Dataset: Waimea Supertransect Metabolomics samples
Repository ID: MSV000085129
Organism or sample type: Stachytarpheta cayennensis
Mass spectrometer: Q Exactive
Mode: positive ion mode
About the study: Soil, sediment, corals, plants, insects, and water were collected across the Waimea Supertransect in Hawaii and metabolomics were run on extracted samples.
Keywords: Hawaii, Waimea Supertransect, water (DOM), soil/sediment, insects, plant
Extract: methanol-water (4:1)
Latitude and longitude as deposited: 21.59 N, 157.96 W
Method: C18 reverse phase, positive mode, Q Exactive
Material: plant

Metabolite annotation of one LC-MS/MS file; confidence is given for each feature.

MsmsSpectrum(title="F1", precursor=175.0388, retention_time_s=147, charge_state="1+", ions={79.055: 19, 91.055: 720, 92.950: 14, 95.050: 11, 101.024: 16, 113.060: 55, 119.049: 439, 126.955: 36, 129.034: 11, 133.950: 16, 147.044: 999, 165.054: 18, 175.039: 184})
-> The ion is C10H7O3+.
Fragment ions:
- 91.055: C7H7+ (loss of C3O3)
- 119.049: C8H7O+ (loss of C2O2)
- 147.044: C9H7O2+ (loss of CO)
- 175.039: C10H7O3+ (precursor)

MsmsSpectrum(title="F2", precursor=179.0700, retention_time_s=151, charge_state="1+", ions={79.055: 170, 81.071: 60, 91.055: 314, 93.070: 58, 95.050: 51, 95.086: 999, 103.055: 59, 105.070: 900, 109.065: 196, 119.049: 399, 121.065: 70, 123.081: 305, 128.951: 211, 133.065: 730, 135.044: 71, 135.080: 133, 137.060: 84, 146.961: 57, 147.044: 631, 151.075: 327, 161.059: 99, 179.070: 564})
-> The ion is C10H11O3+.
Fragment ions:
- 79.055: C6H7+ (loss of C4H4O3)
- 81.071: C6H9+ (loss of C4H2O3)
- 91.055: C7H7+ (loss of C3H4O3)
- 93.070: C7H9+ (loss of C3H2O3)
- 95.050: C6H7O+ (loss of C4H4O2)
- 95.086: C7H11+ (loss of C3O3)
- 103.055: C8H7+ (loss of C2H4O3)
- 105.070: C8H9+ (loss of C2H2O3)
- 109.065: C7H9O+ (loss of C3H2O2)
- 119.049: C8H7O+ (loss of C2H4O2)
- 121.065: C8H9O+ (loss of C2H2O2)
- 123.081: C8H11O+ (loss of C2O2)
- 133.065: C9H9O+ (loss of CH2O2)
- 135.044: C8H7O2+ (loss of C2H4O)
- 135.080: C9H11O+ (loss of CO2)
- 137.060: C8H9O2+ (loss of C2H2O)
- 147.044: C9H7O2+ (loss of CH4O)
- 151.075: C9H11O2+ (loss of CO)
- 161.059: C10H9O2+ (loss of H2O)
- 179.070: C10H11O3+ (precursor)

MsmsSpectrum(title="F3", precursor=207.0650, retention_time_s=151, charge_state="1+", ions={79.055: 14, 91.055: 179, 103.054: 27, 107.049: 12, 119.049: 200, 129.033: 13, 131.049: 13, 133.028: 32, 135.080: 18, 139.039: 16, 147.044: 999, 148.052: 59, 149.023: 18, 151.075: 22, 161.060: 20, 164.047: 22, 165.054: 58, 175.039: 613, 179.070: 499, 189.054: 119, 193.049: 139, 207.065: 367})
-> The ion is C11H11O4+.
Fragment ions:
- 91.055: C7H7+ (loss of C4H4O4)
- 119.049: C8H7O+ (loss of C3H4O3)
- 147.044: C9H7O2+ (loss of C2H4O2)
- 165.054: C9H9O3+ (loss of C2H2O)
- 175.039: C10H7O3+ (loss of CH4O)
- 179.070: C10H11O3+ (loss of CO)
- 189.054: C11H9O3+ (loss of H2O)
- 193.049: C10H9O4+ (loss of CH2)
- 207.065: C11H11O4+ (precursor)

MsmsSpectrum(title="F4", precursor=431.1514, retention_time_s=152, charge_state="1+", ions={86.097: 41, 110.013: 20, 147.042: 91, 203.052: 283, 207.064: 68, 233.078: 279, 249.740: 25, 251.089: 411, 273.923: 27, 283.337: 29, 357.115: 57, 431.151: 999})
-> Likely formula C17H28O11 ([M+Na]+, ion C17H28NaO11+). Class: Prenol lipids.
Fragment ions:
- 147.042: C7H8NaO2+
- 203.052: C6H12NaO6+
- 233.078: C11H14NaO4+ (loss of C6H14O7)
- 251.089: C11H16NaO5+ (loss of C6H12O6)
- 357.115: C14H22NaO9+ (loss of C3H6O2)
- 431.151: C17H28NaO11+ (precursor)

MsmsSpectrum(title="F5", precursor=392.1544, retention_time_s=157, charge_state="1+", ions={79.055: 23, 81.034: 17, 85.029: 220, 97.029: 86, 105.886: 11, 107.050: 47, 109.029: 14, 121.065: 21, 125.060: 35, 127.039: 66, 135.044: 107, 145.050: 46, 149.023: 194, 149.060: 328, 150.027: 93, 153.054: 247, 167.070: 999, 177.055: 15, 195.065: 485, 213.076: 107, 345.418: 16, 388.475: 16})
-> Level 3: related to the [M+NH4]+ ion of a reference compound, COc1c(CCC(=O)O)cccc1OC1OC(CO)C(O)C(O)C1O, with +O (+15.9949 Da). Likely C16H22O10, observed as [M+NH4]+. The link is tentative.
Fragment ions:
- 81.034: C5H5O+
- 85.029: C4H5O2+
- 97.029: C5H5O2+
- 107.050: C7H7O+
- 109.029: C6H5O2+
- 121.065: C8H9O+
- 125.060: C7H9O2+
- 127.039: C6H7O3+
- 135.044: C8H7O2+
- 145.050: C6H9O4+
- 149.060: C9H9O2+
- 153.054: C8H9O3+
- 167.070: C9H11O3+
- 177.055: C10H9O3+
- 195.065: C10H11O4+ (loss of C6H15NO6)
- 213.076: C10H13O5+ (loss of C6H13NO5)

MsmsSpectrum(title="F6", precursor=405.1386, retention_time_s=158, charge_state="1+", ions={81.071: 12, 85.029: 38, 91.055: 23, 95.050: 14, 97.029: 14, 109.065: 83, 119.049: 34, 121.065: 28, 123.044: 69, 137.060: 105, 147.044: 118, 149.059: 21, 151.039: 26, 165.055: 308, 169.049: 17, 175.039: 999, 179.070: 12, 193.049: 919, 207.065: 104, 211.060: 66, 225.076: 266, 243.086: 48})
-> Likely formula C17H24O11 ([M+H]+, ion C17H25O11+). Class: Prenol lipids.
Fragment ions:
- 109.065: C7H9O+
- 123.044: C7H7O2+
- 137.060: C8H9O2+
- 147.044: C9H7O2+
- 165.055: C9H9O3+
- 175.039: C10H7O3+
- 193.049: C10H9O4+
- 207.065: C11H11O4+ (loss of C6H14O7)
- 211.060: C10H11O5+ (loss of C7H14O6)
- 225.076: C11H13O5+ (loss of C6H12O6)
- 243.086: C11H15O6+ (loss of C6H10O5)
Possible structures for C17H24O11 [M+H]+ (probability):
- 0.09 COC(=O)C1=COC(OC2OC(CO)C(O)C(O)C2O)C2C1C(=O)CC2(C)O (in silico)
- 0.07 5,9-epi-7,8-didehydropenstemoside, COC(=O)C1=COC(OC2OC(CO)C(O)C(O)C2O)C2C(C)=CC(O)C12O
- 0.07 Feretoside, COC(=O)C1=COC(OC2OC(CO)C(O)C(O)C2O)C2C(CO)=CC(O)C12
- 0.04 COC(=O)C1=COC(OC2OC(CO)C(O)C(O)C2O)C2C1=CC(O)C2(C)O
- 0.03 COC(=O)C1=COC(OC2OC(CO)C(O)C(O)C2O)C2C1(O)CC1OC12C
- 0.70 other

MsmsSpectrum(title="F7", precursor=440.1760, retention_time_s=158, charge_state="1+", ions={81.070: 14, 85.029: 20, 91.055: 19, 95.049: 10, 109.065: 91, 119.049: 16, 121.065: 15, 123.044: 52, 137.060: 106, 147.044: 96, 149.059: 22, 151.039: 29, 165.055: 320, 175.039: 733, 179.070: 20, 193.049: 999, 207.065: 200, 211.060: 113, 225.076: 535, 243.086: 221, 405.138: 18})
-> Likely formula C17H26O12 ([M+NH4]+, ion C17H30NO12+).
Fragment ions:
- 109.065: C7H9O+
- 123.044: C7H7O2+
- 137.060: C8H9O2+
- 147.044: C9H7O2+
- 165.055: C9H9O3+
- 175.039: C10H7O3+
- 193.049: C10H9O4+
- 207.065: C11H11O4+
- 211.060: C10H11O5+
- 225.076: C11H13O5+
- 243.086: C11H15O6+ (loss of C6H15NO6)
Possible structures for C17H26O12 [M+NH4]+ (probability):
- 0.15 Lamiide, COC(=O)C1=COC(OC2OC(CO)C(O)C(O)C2O)C2C1(O)CC(O)C2(C)O
- 0.05 COC(=O)C1=COC(OC2OC(CO)C(O)C(O)C2O)C2C(C)(O)CC(O)C12O
- 0.03 COC(=O)C1=COC(OC2OC(CO)C(O)C(O)C2O)C2C(C)C(O)C(O)C12O
- 0.77 other

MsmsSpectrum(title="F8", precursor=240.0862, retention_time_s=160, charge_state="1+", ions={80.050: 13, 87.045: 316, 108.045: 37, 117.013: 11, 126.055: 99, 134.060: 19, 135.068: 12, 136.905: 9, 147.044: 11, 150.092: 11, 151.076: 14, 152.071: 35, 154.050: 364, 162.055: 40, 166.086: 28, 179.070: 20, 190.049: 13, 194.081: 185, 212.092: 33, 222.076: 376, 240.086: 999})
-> Likely formula C11H13NO5 ([M+H]+, ion C11H14NO5+).
Fragment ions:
- 87.045: C4H7O2+ (loss of C7H7NO3)
- 108.045: C6H6NO+ (loss of C5H8O4)
- 126.055: C6H8NO2+ (loss of C5H6O3)
- 134.060: C8H8NO+ (loss of C3H6O4)
- 152.071: C8H10NO2+ (loss of C3H4O3)
- 154.050: C7H8NO3+ (loss of C4H6O2)
- 162.055: C9H8NO2+ (loss of C2H6O3)
- 166.086: C9H12NO2+ (loss of C2H2O3)
- 179.070: C10H11O3+ (loss of CH3NO2)
- 194.081: C10H12NO3+ (loss of CH2O2)
- 212.092: C10H14NO4+ (loss of CO)
- 222.076: C11H12NO4+ (loss of H2O)
- 240.086: C11H14NO5+ (precursor)

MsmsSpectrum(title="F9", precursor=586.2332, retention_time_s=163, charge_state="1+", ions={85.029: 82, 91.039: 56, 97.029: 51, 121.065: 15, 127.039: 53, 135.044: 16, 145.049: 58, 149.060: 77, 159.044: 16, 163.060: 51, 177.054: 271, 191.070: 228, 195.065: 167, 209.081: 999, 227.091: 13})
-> Likely formula C23H36O16 ([M+NH4]+, ion C23H40NO16+). Class: Prenol lipids.
Fragment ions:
- 85.029: C4H5O2+
- 91.039: C3H7O3+
- 97.029: C5H5O2+
- 127.039: C6H7O3+
- 145.049: C6H9O4+
- 149.060: C9H9O2+
- 163.060: C6H11O5+
- 177.054: C10H9O3+
- 191.070: C11H11O3+
- 195.065: C10H11O4+
- 209.081: C11H13O4+
Possible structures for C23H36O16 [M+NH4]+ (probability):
- 0.12 COC(=O)C1=COC(OC2OC(COC3OC(CO)C(O)C(O)C3O)C(O)C(O)C2O)C2C(C)(O)CCC12O
- 0.06 COC(=O)C1=COC(OC2OC(COC3OC(CO)C(O)C(O)C3O)C(O)C(O)C2O)C2C(C)C(O)CC12O
- 0.82 other

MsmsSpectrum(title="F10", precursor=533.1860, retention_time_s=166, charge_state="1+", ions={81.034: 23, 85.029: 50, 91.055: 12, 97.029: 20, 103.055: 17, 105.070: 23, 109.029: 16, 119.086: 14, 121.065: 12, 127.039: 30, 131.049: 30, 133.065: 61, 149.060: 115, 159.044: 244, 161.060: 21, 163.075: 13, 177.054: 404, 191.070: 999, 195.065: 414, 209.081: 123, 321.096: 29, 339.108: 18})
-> The ion is C23H33O14+.
Fragment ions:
- 85.029: C4H5O2+
- 133.065: C9H9O+
- 149.060: C9H9O2+
- 159.044: C10H7O2+
- 177.054: C10H9O3+
- 191.070: C11H11O3+
- 195.065: C10H11O4+
- 209.081: C11H13O4+
Possible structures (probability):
- 0.05 COC(=O)C1=COC(OC2OC(COC3OC(CO)C(O)C(O)C3O)C(O)C(O)C2O)C2C1C=CC2(C)O as [M+H-H2O]+ (in silico)
- 0.04 COC(=O)C1=COC(OC2OC(CO)C(O)C(O)C2O)C2C1C=CC2(C)OC1OC(CO)C(O)C(O)C1O as [M+H-H2O]+ (in silico)
- 0.03 COC(=O)C1=COC(OC2OC(COC(C)=O)C(O)C(O)C2O)C2C1C(OC(C)=O)CC2(C)OC(C)=O as [M+H]+
- 0.88 other

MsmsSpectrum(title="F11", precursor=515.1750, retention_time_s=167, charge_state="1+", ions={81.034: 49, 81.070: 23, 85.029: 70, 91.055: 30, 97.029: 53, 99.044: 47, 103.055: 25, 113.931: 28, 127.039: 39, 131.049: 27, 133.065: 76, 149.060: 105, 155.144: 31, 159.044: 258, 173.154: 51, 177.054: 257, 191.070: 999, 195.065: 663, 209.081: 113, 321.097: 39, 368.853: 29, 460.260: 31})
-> The ion is C23H31O13+.
Fragment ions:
- 81.034: C5H5O+
- 85.029: C4H5O2+
- 97.029: C5H5O2+
- 99.044: C5H7O2+
- 133.065: C9H9O+
- 149.060: C9H9O2+
- 159.044: C10H7O2+
- 173.154: C10H21O2+
- 177.054: C10H9O3+
- 191.070: C11H11O3+
- 195.065: C10H11O4+
- 209.081: C11H13O4+

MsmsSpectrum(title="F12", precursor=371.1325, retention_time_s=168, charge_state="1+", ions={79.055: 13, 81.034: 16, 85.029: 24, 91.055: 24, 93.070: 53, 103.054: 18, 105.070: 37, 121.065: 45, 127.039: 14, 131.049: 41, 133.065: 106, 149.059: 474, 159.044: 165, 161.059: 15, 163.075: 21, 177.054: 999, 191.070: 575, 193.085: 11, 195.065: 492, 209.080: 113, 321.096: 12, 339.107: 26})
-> The ion is C17H23O9+.
Fragment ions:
- 93.070: C7H9+
- 121.065: C8H9O+
- 131.049: C9H7O+
- 133.065: C9H9O+
- 149.059: C9H9O2+
- 159.044: C10H7O2+
- 177.054: C10H9O3+ (loss of C7H14O6)
- 191.070: C11H11O3+ (loss of C6H12O6)
- 195.065: C10H11O4+ (loss of C7H12O5)
- 209.080: C11H13O4+ (loss of C6H10O5)
